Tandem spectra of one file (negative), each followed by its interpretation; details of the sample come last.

{"id": "S1", "prec_mz": 361.2245, "precursor_charge": "1-", "peaks": {"71.0248": [25, "C2H3N2O-"], "115.0878": [74, "C5H11N2O-"], "125.0722": [20, "C6H9N2O-"], "153.0671": [36, "C7H9N2O2-"], "179.1191": [104, "C10H15N2O-"], "196.1456": [99, "C10H18N3O-"], "214.1563": [52, "C10H20N3O2-"], "245.1295": [32, "C14H17N2O2-"], "257.1044": 27, "326.1875": [24, "C19H24N3O2- (H2O + NH3 lost)"], "343.2140": [303, "C19H27N4O2- (H2O lost)"], "361.2248": [999, "precursor"]}}
Call: The ion is C19H29N4O3-. Class: Polypeptides. Estimated probability 1.00.

{"id": "S2", "prec_mz": 291.1350, "precursor_charge": "1-", "peaks": {"115.0877": [417, "C5H11N2O-"], "143.0826": [263, "C6H11N2O2-"], "147.0450": [111, "C9H7O2-"], "164.0717": [197, "C9H10NO2-"], "219.1504": [115, "C13H19N2O- (C2O3 lost)"], "291.1353": [999, "precursor"]}}
Call: The ion is C15H19N2O4-. Estimated probability 1.00.

{"id": "S3", "prec_mz": 228.1030, "precursor_charge": "1-", "peaks": {"158.0973": [156, "C11H12N- (C3H2O2 lost)"], "186.0922": [119, "C12H12NO- (C2H2O lost)"], "198.0923": [625, "C13H12NO- (CH2O lost)"], "228.1029": [999, "precursor"]}}
Call: C14H14NO2-; most likely C14H15NO2 as [M-H]-. No structure assigned. Estimated probability 0.93.

{"id": "S4", "prec_mz": 230.1032, "precursor_charge": "1-", "peaks": {"142.0873": [999, "C7H12NO2- (C3H4O3 lost)"], "168.1029": [957, "C9H14NO2- (CH2O3 lost)"], "186.0768": [235, "C8H12NO4- (C2H4O lost)"], "186.1134": [624, "C9H16NO3- (CO2 lost)"], "230.1048": [254, "precursor"]}}
Call: C10H16NO5-; most likely C10H17NO5 as [M-H]-. No structure assigned. Class: Carboxylic acids and derivatives. Estimated probability 0.99.

{"id": "S5", "prec_mz": 257.1030, "precursor_charge": "1-", "peaks": {"151.1129": [458, "C10H15O-"], "169.1235": [999, "C10H17O2- (C2O4 lost)"], "213.1133": [878, "C11H17O4- (CO2 lost)"], "257.1029": [199, "precursor"]}}
Call: C12H17O6-; most likely C12H18O6 as [M-H]-. No structure assigned. Estimated probability 0.99.

{"id": "S6", "prec_mz": 243.1238, "precursor_charge": "1-", "peaks": {"174.9561": 306, "181.1235": [450, "C11H17O2- (CH2O3 lost)"], "183.1027": [898, "C10H15O3- (C2H4O2 lost)"], "225.1133": [535, "C12H17O4- (H2O lost)"], "243.1237": [999, "precursor"]}}
Call: The ion is C12H19O5-. Estimated probability 1.00.

{"id": "S7", "prec_mz": 339.1536, "precursor_charge": "1-", "peaks": {"89.0243": [67, "C3H5O3-"], "96.9600": 33, "112.9856": [109, "C2H2NaO4-"], "116.9285": 46, "130.0873": [59, "C6H12NO2-"], "137.0244": [67, "C7H5O3-"], "138.0196": [217, "C6H4NO3-"], "174.9561": 126, "178.0509": [50, "C9H8NO3-"], "186.1135": [999, "C9H16NO3-"], "187.1168": 97, "193.0505": 281, "241.1194": 38, "254.1011": [52, "C10H17NNaO5- (C4H7NO lost)"], "257.1508": [146, "C12H21N2O4- (C2H3NaO2 lost)"], "258.0983": [46, "C11H16NO6- (C3H8NNa lost)"], "261.1343": [573, "C12H21O6- (C2H3N2Na lost)"], "262.1377": 79, "269.1507": [64, "C13H21N2O4- (CH3NaO2 lost)"], "271.1664": [683, "C13H23N2O4- (CHNaO2 lost)"], "272.0234": 100, "272.1697": 100, "283.1299": [58, "C13H19N2O5- (CH5NaO lost)"], "289.1194": 101, "314.1035": 40, "317.1142": 37, "329.1222": 33, "339.1537": [34, "precursor"]}}
Call: The ion is C14H24N2NaO6-. Class: Carboxylic acids and derivatives. Another ion of the same compound would help confirm this. Estimated probability 0.91.

{"id": "S8", "prec_mz": 242.1397, "precursor_charge": "1-", "peaks": {"136.1133": [999, "C9H14N-"], "180.1395": [321, "C11H18NO- (CH2O3 lost)"], "198.1135": [462, "C10H16NO3- (C2H4O lost)"], "242.1404": [419, "precursor"]}}
Call: C12H20NO4-; most likely C12H21NO4 as [M-H]-. No structure assigned. Class: Carboxylic acids and derivatives. Estimated probability 0.99.

{"id": "S9", "prec_mz": 173.0818, "precursor_charge": "1-", "peaks": {"83.0503": 39, "111.0817": [999, "C7H11O- (CH2O3 lost)"], "129.0923": [58, "C7H13O2- (CO2 lost)"], "130.0874": 147, "131.0910": 412, "173.0828": [631, "precursor"]}}
Call: The ion is C8H13O4-. Estimated probability 1.00.

{"id": "S10", "prec_mz": 186.1135, "precursor_charge": "1-", "peaks": {"85.0658": 38, "88.0403": [48, "C3H6NO2- (C6H10O lost)"], "97.0660": 37, "114.0926": [45, "C6H12NO- (C3H4O2 lost)"], "125.0973": [999, "C8H13O- (CH3NO2 lost)"], "130.0875": [136, "C6H12NO2- (C3H4O lost)"], "142.0874": [162, "C7H12NO2- (C2H4O lost)"], "186.1136": [173, "precursor"]}}
Call: The ion is C9H16NO3-. Estimated probability 1.00.

{"id": "S11", "prec_mz": 199.0975, "precursor_charge": "1-", "peaks": {"137.0972": [59, "C9H13O- (CH2O3 lost)"], "155.1078": [999, "C9H15O2- (CO2 lost)"], "199.0979": [134, "precursor"]}}
Call: C10H15O4-; most likely C10H16O4 as [M-H]-. No structure assigned. Estimated probability 1.00.
Structure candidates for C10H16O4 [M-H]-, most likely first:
2,7-dimethyloct-4-enedioic acid, CC(CC=CCC(C)C(=O)O)C(=O)O: 0.11
2,6R-Dimethyl-2E-octen-1,8-dioic acid, CC(=CCCC(C)CC(=O)O)C(=O)O: 0.07
something else: 0.82

{"id": "S12", "prec_mz": 294.0983, "precursor_charge": "1-", "peaks": {"190.0507": [144, "C10H8NO3-"], "204.0663": [512, "C11H10NO3- (C3H6O3 lost)"], "206.0820": [181, "C11H12NO3- (C3H4O3 lost)"], "217.0742": [304, "C12H11NO3-•"], "249.0641": [377, "C12H11NO5-•"], "250.0719": [999, "C12H12NO5- (C2H4O lost)"], "294.0980": [702, "precursor"]}}
Call: C14H16NO6-; most likely C14H17NO6 as [M-H]-. No structure assigned. Estimated probability 0.98.
Structure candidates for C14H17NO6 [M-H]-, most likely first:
COc1cc(C=CC(=O)NC(C(=O)O)C(C)O)ccc1O (in silico): 0.07
COC(=Cc1ccc(O)cc1)C(=O)NC(C(=O)O)C(C)O: 0.03
something else: 0.90

{"id": "S13", "prec_mz": 178.0509, "precursor_charge": "1-", "peaks": {"92.0506": [668, "C6H6N- (C3H2O3 lost)"], "134.0612": [999, "C8H8NO- (CO2 lost)"], "136.0404": [534, "C7H6NO2- (C2H2O lost)"], "178.0509": [662, "precursor"]}}
Call: C9H8NO3-; most likely C9H9NO3 as [M-H]-. No structure assigned. Estimated probability 1.00.
Structure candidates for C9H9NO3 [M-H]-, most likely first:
N-Acetylanthranilic acid, CC(=O)Nc1ccccc1C(=O)O: 0.46
4-Acetamidobenzoic acid, CC(=O)Nc1ccc(C(=O)O)cc1: 0.19
something else: 0.35

{"id": "S14", "prec_mz": 189.1129, "precursor_charge": "1-", "peaks": {"59.0135": [999, "C2H3O2-"], "129.0923": [399, "C7H13O2- (C2H4O2 lost)"], "171.1028": [141, "C9H15O3- (H2O lost)"], "189.1128": [218, "precursor"]}}
Call: The ion is C9H17O4-. Estimated probability 0.99.

{"id": "S15", "prec_mz": 261.1343, "precursor_charge": "1-", "peaks": {"125.0973": [637, "C8H13O-"], "187.0977": [999, "C9H15O4- (C3H6O2 lost)"], "261.1343": [592, "precursor"]}}
Call: The ion is C12H21O6-. Estimated probability 1.00.

{"id": "S16", "prec_mz": 228.0667, "precursor_charge": "1-", "peaks": {"156.0821": [999, "C11H10N- (C2O3 lost)"], "184.0769": [534, "C12H10NO- (CO2 lost)"], "228.0665": [708, "precursor"]}}
Call: C13H10NO3-; most likely C13H11NO3 as [M-H]-. No structure assigned. Estimated probability 0.99.

{"id": "S17", "prec_mz": 313.1880, "precursor_charge": "1-", "peaks": {"59.0248": 42, "183.1388": [61, "C11H19O2-"], "192.1395": [88, "C12H18NO-"], "210.1500": [999, "C12H20NO2-"], "227.1769": [138, "C12H23N2O2- (C2H2N2O2 lost)"], "253.1559": [519, "C13H21N2O3- (CH4N2O lost)"], "270.1823": [622, "C13H24N3O3- (HNCO lost)"], "313.1882": [861, "precursor"]}}
Call: C14H25N4O4-; most likely C14H26N4O4 as [M-H]-. No structure assigned. Estimated probability 0.94.
Structure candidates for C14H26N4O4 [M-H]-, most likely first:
NC(=O)NC(=O)CCCCCCCCCCC(=O)NC(N)=O (in silico): 0.11
something else: 0.89

{"id": "S18", "prec_mz": 269.1506, "precursor_charge": "1-", "peaks": {"114.0561": [999, "C5H8NO2-"], "154.0874": [271, "C8H12NO2-"], "225.1607": [192, "C12H21N2O2- (CO2 lost)"], "227.1287": [786, "C12H19O4- (CH2N2 lost)"], "251.1401": [606, "C13H19N2O3- (H2O lost)"], "269.1506": [905, "precursor"]}}
Call: The ion is C13H21N2O4-. Class: Carboxylic acids and derivatives. Estimated probability 1.00.

{"id": "S19", "prec_mz": 220.0978, "precursor_charge": "1-", "peaks": {"72.0453": [384, "C3H6NO-"], "84.0454": [214, "C4H6NO-"], "147.0452": [560, "C9H7O2- (C3H7NO lost)"], "164.0718": [999, "C9H10NO2- (C3H4O lost)"], "220.0980": [944, "precursor"]}}
Call: The ion is C12H14NO3-. Class: Carboxylic acids and derivatives. Estimated probability 1.00.

{"id": "S20", "prec_mz": 222.0772, "precursor_charge": "1-", "peaks": {"92.0505": [820, "C6H6N-"], "136.0402": [189, "C7H6NO2- (C4H6O2 lost)"], "178.0871": [119, "C10H12NO2- (CO2 lost)"], "222.0770": [999, "precursor"]}}
Call: C11H12NO4-; most likely C11H13NO4 as [M-H]-. No structure assigned. Estimated probability 0.99.

{"id": "S21", "prec_mz": 206.0823, "precursor_charge": "1-", "peaks": {"58.0295": [422, "C2H4NO-"], "70.0296": [139, "C3H4NO-"], "72.0089": [86, "C2H2NO2-"], "147.0452": [452, "C9H7O2- (C2H5NO lost)"], "164.0719": [999, "C9H10NO2- (C2H2O lost)"], "206.0825": [521, "precursor"]}}
Call: C11H13NO3, seen as [M-H]-. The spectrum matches N-acetylphenylalanine, CC(=O)NC(Cc1ccccc1)C(=O)O (MSI level 2). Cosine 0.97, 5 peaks.

{"id": "S22", "prec_mz": 213.1131, "precursor_charge": "1-", "peaks": {"151.1128": [150, "C10H15O- (CH2O3 lost)"], "152.1079": 42, "169.1234": [999, "C10H17O2- (CO2 lost)"], "213.1129": [225, "precursor"]}}
Call: C11H17O4-; most likely C11H18O4 as [M-H]-. No structure assigned. Estimated probability 0.99.
